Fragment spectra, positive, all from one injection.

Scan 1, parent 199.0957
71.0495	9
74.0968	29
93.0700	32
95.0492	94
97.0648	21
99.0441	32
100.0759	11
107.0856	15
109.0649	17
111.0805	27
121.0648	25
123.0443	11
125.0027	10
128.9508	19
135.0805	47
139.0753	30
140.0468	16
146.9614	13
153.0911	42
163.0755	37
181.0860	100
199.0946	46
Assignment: C10H15O4+; most likely C10H14O4 as [M+H]+. No structure assigned. Eluted at 1.4 min.
Peak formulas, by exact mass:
71.0495 = C4H7O+
93.0700 = C7H9+
95.0492 = C6H7O+
97.0648 = C6H9O+
99.0441 = C5H7O2+
107.0856 = C8H11+ loss of C2H4O4
109.0649 = C7H9O+ loss of C3H6O3
111.0805 = C7H11O+ loss of C3H4O3
121.0648 = C8H9O+ loss of C2H6O3
123.0443 = C7H7O2+ loss of C3H8O2
135.0805 = C9H11O+ loss of CH2O2 + H2O
139.0753 = C8H11O2+ loss of C2H4O2
140.0468 = C7H8O3+•
153.0911 = C9H13O2+ loss of CH2O2
163.0755 = C10H11O2+ loss of 2 H2O
181.0860 = C10H13O3+ loss of H2O
199.0946 = precursor

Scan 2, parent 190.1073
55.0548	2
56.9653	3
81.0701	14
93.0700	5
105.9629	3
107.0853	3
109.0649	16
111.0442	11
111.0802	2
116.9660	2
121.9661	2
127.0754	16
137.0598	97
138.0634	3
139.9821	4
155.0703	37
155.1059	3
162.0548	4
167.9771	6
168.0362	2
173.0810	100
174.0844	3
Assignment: Ion formula C8H16NO4+; adduct and structure open. Eluted at 1.4 min.
Peak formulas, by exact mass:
81.0701 = C6H9+
93.0700 = C7H9+ loss of CH7NO4
109.0649 = C7H9O+ loss of CH7NO3
111.0442 = C6H7O2+ loss of C2H9NO2
127.0754 = C7H11O2+ loss of CH5NO2
137.0598 = C8H9O2+ loss of 2 H2O + NH3
155.0703 = C8H11O3+ loss of H2O + NH3
173.0810 = C8H13O4+ loss of NH3

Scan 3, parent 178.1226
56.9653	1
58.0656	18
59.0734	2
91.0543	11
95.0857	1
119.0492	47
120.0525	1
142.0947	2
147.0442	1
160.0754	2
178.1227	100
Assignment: Ion formula C11H16NO+; adduct and structure open. Eluted at 1.4 min.
Structure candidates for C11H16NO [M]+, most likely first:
0.16 (2-formylphenyl)methyl-trimethylazanium, C[N+](C)(C)Cc1ccccc1C=O
0.09 trimethyl(phenacyl)azanium, C[N+](C)(C)CC(=O)c1ccccc1
0.06 (3-formylphenyl)methyl-trimethylazanium, C[N+](C)(C)Cc1cccc(C=O)c1
0.69 other
Peak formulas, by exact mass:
58.0656 = C3H8N+
91.0543 = C7H7+ loss of C4H9NO
119.0492 = C8H7O+ loss of C3H9N
178.1227 = precursor

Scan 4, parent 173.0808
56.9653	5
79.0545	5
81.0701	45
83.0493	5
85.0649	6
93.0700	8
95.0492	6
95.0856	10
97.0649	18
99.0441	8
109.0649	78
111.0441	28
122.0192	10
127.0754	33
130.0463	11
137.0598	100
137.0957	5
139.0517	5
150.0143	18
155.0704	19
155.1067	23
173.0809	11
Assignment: Ion formula C8H13O4+; adduct and structure open. Eluted at 1.4 min.
Peak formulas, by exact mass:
79.0545 = C6H7+ loss of C2H6O4
81.0701 = C6H9+ loss of C2H4O4
83.0493 = C5H7O+ loss of C3H6O3
85.0649 = C5H9O+ loss of C3H4O3
93.0700 = C7H9+ loss of CH4O4
95.0492 = C6H7O+ loss of C2H6O3
95.0856 = C7H11+ loss of CH2O4
97.0649 = C6H9O+ loss of C2H4O3
99.0441 = C5H7O2+ loss of C3H6O2
109.0649 = C7H9O+ loss of CH2O2 + H2O
111.0441 = C6H7O2+ loss of C2H6O2
127.0754 = C7H11O2+ loss of CH2O2
137.0598 = C8H9O2+ loss of 2 H2O
155.0704 = C8H11O3+ loss of H2O
173.0809 = precursor

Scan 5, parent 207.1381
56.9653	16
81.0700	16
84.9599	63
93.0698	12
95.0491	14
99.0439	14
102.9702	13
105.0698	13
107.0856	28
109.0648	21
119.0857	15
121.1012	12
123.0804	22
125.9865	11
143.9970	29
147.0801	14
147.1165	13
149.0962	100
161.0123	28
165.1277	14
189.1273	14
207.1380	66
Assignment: Ion formula C13H19O2+; adduct and structure open. Eluted at 1.4 min.
Peak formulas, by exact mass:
81.0700 = C6H9+
93.0698 = C7H9+
95.0491 = C6H7O+
99.0439 = C5H7O2+
105.0698 = C8H9+
107.0856 = C8H11+
109.0648 = C7H9O+ loss of C6H10O
119.0857 = C9H11+ loss of C4H8O2
147.0801 = C10H11O+ loss of C3H8O
147.1165 = C11H15+ loss of C2H4O2
149.0962 = C10H13O+ loss of C3H6O
165.1277 = C11H17O+ loss of C2H2O
189.1273 = C13H17O+ loss of H2O
207.1380 = precursor

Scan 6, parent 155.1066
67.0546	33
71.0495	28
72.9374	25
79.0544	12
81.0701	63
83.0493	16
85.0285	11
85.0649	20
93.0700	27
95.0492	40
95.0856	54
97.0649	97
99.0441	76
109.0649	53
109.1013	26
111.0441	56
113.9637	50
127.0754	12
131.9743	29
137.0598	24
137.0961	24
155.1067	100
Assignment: Ion formula C9H15O2+; adduct and structure open. Eluted at 1.4 min.
Peak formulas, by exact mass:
67.0546 = C5H7+ loss of C4H8O2
71.0495 = C4H7O+ loss of C5H8O
79.0544 = C6H7+ loss of C3H8O2
81.0701 = C6H9+ loss of C3H6O2
83.0493 = C5H7O+ loss of C4H8O
85.0285 = C4H5O2+ loss of C5H10
85.0649 = C5H9O+ loss of C4H6O
93.0700 = C7H9+ loss of C2H6O2
95.0492 = C6H7O+ loss of C3H8O
95.0856 = C7H11+ loss of C2H4O2
97.0649 = C6H9O+ loss of C3H6O
99.0441 = C5H7O2+ loss of C4H8
109.0649 = C7H9O+ loss of C2H6O
109.1013 = C8H13+ loss of CH2O2
111.0441 = C6H7O2+ loss of C3H8
127.0754 = C7H11O2+ loss of C2H4
137.0961 = C9H13O+ loss of H2O
155.1067 = precursor

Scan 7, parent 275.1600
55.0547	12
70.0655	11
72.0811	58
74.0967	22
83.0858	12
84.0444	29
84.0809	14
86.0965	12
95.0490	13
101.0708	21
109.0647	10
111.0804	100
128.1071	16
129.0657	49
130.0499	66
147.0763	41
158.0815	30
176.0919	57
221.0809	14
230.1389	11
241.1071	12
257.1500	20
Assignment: C12H23N2O5+; most likely C12H22N2O5 as [M+H]+. No structure assigned. Class: Carboxylic acids and derivatives. Eluted at 1.4 min.
Structure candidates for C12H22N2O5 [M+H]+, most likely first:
0.07 5-amino-2-(3-hydroxyheptanoylamino)-5-oxopentanoic acid, CCCCC(O)CC(=O)NC(CCC(N)=O)C(=O)O (in silico)
0.05 N(2)-(3-hydroxy-3-methylhexanoyl)-glutamine, CCCC(C)(O)CC(=O)NC(CCC(N)=O)C(=O)O
0.88 other
Peak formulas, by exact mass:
55.0547 = C4H7+
70.0655 = C4H8N+
72.0811 = C4H10N+
74.0967 = C4H12N+
83.0858 = C6H11+
84.0444 = C4H6NO+
84.0809 = C5H10N+
86.0965 = C5H12N+
95.0490 = C6H7O+
101.0708 = C4H9N2O+
109.0647 = C7H9O+
111.0804 = C7H11O+
128.1071 = C7H14NO+
129.0657 = C5H9N2O2+
130.0499 = C5H8NO3+
147.0763 = C5H11N2O3+
158.0815 = C7H12NO3+
176.0919 = C7H14NO4+ loss of C5H9NO
230.1389 = C11H20NO4+ loss of CH3NO
257.1500 = C12H21N2O4+ loss of H2O

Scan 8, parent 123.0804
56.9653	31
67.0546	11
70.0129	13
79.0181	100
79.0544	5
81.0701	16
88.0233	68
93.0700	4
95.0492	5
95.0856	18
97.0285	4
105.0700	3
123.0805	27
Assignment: C8H11O+; most likely C8H10O as [M+H]+. No structure assigned. Eluted at 1.5 min.
Peak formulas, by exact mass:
67.0546 = C5H7+ loss of C3H4O
79.0181 = C5H3O+ loss of C3H8
79.0544 = C6H7+ loss of C2H4O
81.0701 = C6H9+ loss of C2H2O
95.0492 = C6H7O+ loss of C2H4
95.0856 = C7H11+ loss of CO

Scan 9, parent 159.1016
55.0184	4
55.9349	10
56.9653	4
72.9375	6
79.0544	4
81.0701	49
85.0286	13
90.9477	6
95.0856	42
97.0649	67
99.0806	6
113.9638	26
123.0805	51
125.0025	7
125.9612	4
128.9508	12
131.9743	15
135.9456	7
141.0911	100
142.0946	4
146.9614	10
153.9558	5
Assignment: C8H15O3+; most likely C8H14O3 as [M+H]+. No structure assigned. Eluted at 1.5 min.
Peak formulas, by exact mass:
79.0544 = C6H7+ loss of C2H8O3
81.0701 = C6H9+ loss of C2H6O3
85.0286 = C4H5O2+ loss of C4H10O
95.0856 = C7H11+ loss of CH2O2 + H2O
97.0649 = C6H9O+ loss of C2H6O2
99.0806 = C6H11O+ loss of C2H4O2
141.0911 = C8H13O2+ loss of H2O

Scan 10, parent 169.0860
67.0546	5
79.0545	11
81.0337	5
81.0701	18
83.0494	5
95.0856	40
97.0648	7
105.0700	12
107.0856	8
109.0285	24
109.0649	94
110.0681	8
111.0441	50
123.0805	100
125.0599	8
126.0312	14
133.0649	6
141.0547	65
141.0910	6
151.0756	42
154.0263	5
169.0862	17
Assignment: Ion formula C9H13O3+; adduct and structure open. Eluted at 1.5 min.
Peak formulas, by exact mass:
67.0546 = C5H7+
79.0545 = C6H7+ loss of C3H6O3
81.0337 = C5H5O+ loss of C4H8O2
81.0701 = C6H9+ loss of C3H4O3
83.0494 = C5H7O+ loss of C4H6O2
95.0856 = C7H11+ loss of C2H2O3
97.0648 = C6H9O+ loss of C3H4O2
105.0700 = C8H9+ loss of CH2O2 + H2O
107.0856 = C8H11+ loss of CH2O3
109.0285 = C6H5O2+ loss of C3H8O
109.0649 = C7H9O+ loss of C2H4O2
111.0441 = C6H7O2+ loss of C3H6O
125.0599 = C7H9O2+ loss of C2H4O
126.0312 = C6H6O3+•
133.0649 = C9H9O+ loss of 2 H2O
141.0547 = C7H9O3+ loss of C2H4
141.0910 = C8H13O2+ loss of CO
151.0756 = C9H11O2+ loss of H2O
169.0862 = precursor

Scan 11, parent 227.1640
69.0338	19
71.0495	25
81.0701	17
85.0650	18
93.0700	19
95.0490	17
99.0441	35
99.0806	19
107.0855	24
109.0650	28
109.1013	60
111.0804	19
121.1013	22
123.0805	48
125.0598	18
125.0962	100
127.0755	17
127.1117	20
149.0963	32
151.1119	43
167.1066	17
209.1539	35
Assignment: Precursor ion composition C13H23O3+; no structure assigned. Eluted at 1.5 min.
Peak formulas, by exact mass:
69.0338 = C4H5O+
71.0495 = C4H7O+
81.0701 = C6H9+
85.0650 = C5H9O+
93.0700 = C7H9+
95.0490 = C6H7O+
99.0441 = C5H7O2+
99.0806 = C6H11O+
107.0855 = C8H11+
109.0650 = C7H9O+
109.1013 = C8H13+
111.0804 = C7H11O+
125.0598 = C7H9O2+
127.0755 = C7H11O2+
127.1117 = C8H15O+
149.0963 = C10H13O+ loss of C3H10O2
151.1119 = C10H15O+ loss of C3H8O2
167.1066 = C10H15O2+ loss of C3H8O
209.1539 = C13H21O2+ loss of H2O

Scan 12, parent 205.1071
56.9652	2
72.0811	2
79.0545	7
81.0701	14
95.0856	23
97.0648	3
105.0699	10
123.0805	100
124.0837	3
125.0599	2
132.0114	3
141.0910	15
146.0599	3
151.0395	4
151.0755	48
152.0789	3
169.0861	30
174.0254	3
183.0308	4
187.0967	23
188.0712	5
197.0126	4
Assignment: Level 3: related to the [M+H]+ ion of Hydroxysebacic acid, O=C(O)CCCCCCC(O)CC(=O)O, with -CH2 (-14.0157 Da). Likely C9H16O5, observed as [M+H]+. The scaffold is a hypothesis. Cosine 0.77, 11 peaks. Eluted at 1.5 min.
Peak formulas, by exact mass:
79.0545 = C6H7+
81.0701 = C6H9+
95.0856 = C7H11+
105.0699 = C8H9+
141.0910 = C8H13O2+ loss of CH2O2 + H2O
151.0755 = C9H11O2+ loss of 3 H2O
169.0861 = C9H13O3+ loss of 2 H2O
187.0967 = C9H15O4+ loss of H2O

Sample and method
Organism or sample type: Homo sapiens
Acquired on: Q Exactive
Clinical group: healthy
Material: vagina
Extract: ethanol-water (9:1)
Method: C18 positive ESI, Q Exactive
Study: Amerindians UrbanizationGradient
Keywords: feces, urine, skin, urban
